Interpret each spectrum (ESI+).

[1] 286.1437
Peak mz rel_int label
1 107.0494 1.000 C7H7O+ hydroxybenzyl
2 108.0528 0.034
3 137.0596 0.104 C8H9O2+ (loss of C9H11NO)
4 143.0490 0.089 C10H7O+ (loss of C7H13NO2)
5 145.0647 0.095 C10H9O+ (loss of C7H11NO2)
6 151.0752 0.034 C9H11O2+ (loss of C8H9NO)
7 163.0752 0.031 C10H11O2+ (loss of C7H9NO)
8 175.0752 0.282 C11H11O2+ (loss of C6H9NO)
9 209.0957 0.107 C15H13O+ (loss of C2H7NO2)
10 237.0907 0.204 C16H13O2+ (loss of CH7NO)
11 238.0950 0.022
12 254.0933 0.028
13 269.1170 0.341 C17H17O3+ (loss of NH3)
14 270.1210 0.028
15 286.1433 0.055 C17H20NO3+ (precursor)
-> Neutral formula C17H19NO3 ([M+H]+); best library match Coclaurine, SMILES COc1cc2c(cc1O)C(Cc1ccc(O)cc1)NCC2. It comes off at 1.5 min.

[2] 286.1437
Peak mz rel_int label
1 65.9410 0.026
2 107.0493 1.000 C7H7O+ hydroxybenzyl
3 108.0527 0.035
4 121.0648 0.032 C8H9O+ (loss of C9H11NO2)
5 137.0596 0.125 C8H9O2+ (loss of C9H11NO)
6 143.0490 0.229 C10H7O+ (loss of C7H13NO2)
7 145.0647 0.121 C10H9O+ (loss of C7H11NO2)
8 175.0753 0.136 C11H11O2+ (loss of C6H9NO)
9 178.0864 0.054 C10H12NO2+ (loss of C7H8O)
10 209.0957 0.071 C15H13O+ (loss of C2H7NO2)
11 221.0601 0.033
12 237.0907 0.138 C16H13O2+ (loss of CH7NO)
13 253.0850 0.064
14 269.1168 0.438 C17H17O3+ (loss of NH3)
15 270.1195 0.032
16 286.1431 0.126 C17H20NO3+ (precursor)
-> Putatively Coclaurine (C17H19NO3, [M+H]+): COc1cc2c(cc1O)C(Cc1ccc(O)cc1)NCC2. It comes off at 2.0 min.

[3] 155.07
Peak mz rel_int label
1 53.0393 0.048 C4H5+ (loss of C4H6O3)
2 55.0186 0.021
3 67.0548 0.057 C5H7+ (loss of C3H4O3)
4 72.9376 0.313
5 77.0390 0.027
6 90.9480 0.098
7 95.0495 1.000 C6H7O+ (loss of C2H4O2)
8 96.0528 0.031
9 105.0450 0.073
10 113.9638 0.584
11 123.0441 0.780 C7H7O2+ (loss of CH4O)
12 124.0472 0.025
13 131.9742 0.160
14 140.0466 0.173 C7H8O3+•
15 155.0702 0.114 C8H11O3+ (precursor)
-> [M+H]+, C8H10O3, OCCc1ccc(O)c(O)c1, Hydroxytyrosol [level 2]. It comes off at 2.0 min.

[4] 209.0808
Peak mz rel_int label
1 55.0186 1.000 C3H3O+ (loss of C8H10O3)
2 79.0549 0.063
3 81.0704 0.145
4 91.0547 0.091 C7H7+ (loss of C4H6O4)
5 93.0703 0.121 C7H9+ (loss of C4H4O4)
6 103.0546 0.223 C8H7+ (loss of C3H6O4)
7 106.0415 0.081
8 107.0496 0.094 C7H7O+ (loss of C4H6O3)
9 117.0339 0.107 C8H5O+ (loss of C3H8O3)
10 119.0495 0.068 C8H7O+ (loss of C3H6O3)
11 121.0649 0.410 C8H9O+ (loss of C3H4O3)
12 131.0492 0.222 C9H7O+ (loss of C2H6O3)
13 145.0284 0.424 C9H5O2+ (loss of C2H8O2)
14 145.0680 0.079
15 147.0440 0.070 C9H7O2+ (loss of C2H6O2)
16 148.0518 0.078
17 149.0597 0.632 C9H9O2+ (loss of C2H4O2)
18 153.0545 0.182 C8H9O3+ (loss of C3H4O)
19 163.0389 0.059
20 163.0752 0.128
21 166.0624 0.077
22 176.0470 0.066
23 177.0546 0.747 C10H9O3+ (loss of CH4O)
24 181.0859 0.142
25 185.9281 0.082
26 191.0701 0.460 C11H11O3+ (loss of H2O)
27 203.9384 0.200
28 209.0808 0.219 C11H13O4+ (precursor)
-> Formula C11H12O4, ion [M+H]+. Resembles Sinapaldehyde (O(C)c1cc(C=CC=O)cc(OC)c1O) but not peak for peak; possibly an isomer. It comes off at 2.3 min.

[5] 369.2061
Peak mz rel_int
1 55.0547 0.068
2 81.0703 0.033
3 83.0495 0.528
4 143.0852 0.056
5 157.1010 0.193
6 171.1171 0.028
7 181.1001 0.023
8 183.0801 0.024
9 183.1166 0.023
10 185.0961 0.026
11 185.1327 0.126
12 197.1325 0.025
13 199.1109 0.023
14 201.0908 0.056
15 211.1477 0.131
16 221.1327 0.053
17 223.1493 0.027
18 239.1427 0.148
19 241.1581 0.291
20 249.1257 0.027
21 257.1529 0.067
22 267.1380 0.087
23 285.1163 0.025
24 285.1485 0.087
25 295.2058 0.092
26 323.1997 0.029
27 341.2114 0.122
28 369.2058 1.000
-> Unassigned. It comes off at 3.2 min.

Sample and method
Organism or sample type: Euphorbiaceae
Instrument: Q-Exactive Plus
Preparation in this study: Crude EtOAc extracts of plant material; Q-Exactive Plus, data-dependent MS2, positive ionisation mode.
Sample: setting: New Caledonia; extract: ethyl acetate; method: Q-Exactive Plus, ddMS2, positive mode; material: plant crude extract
Project: New Caledonian Euphorbiaceae part1
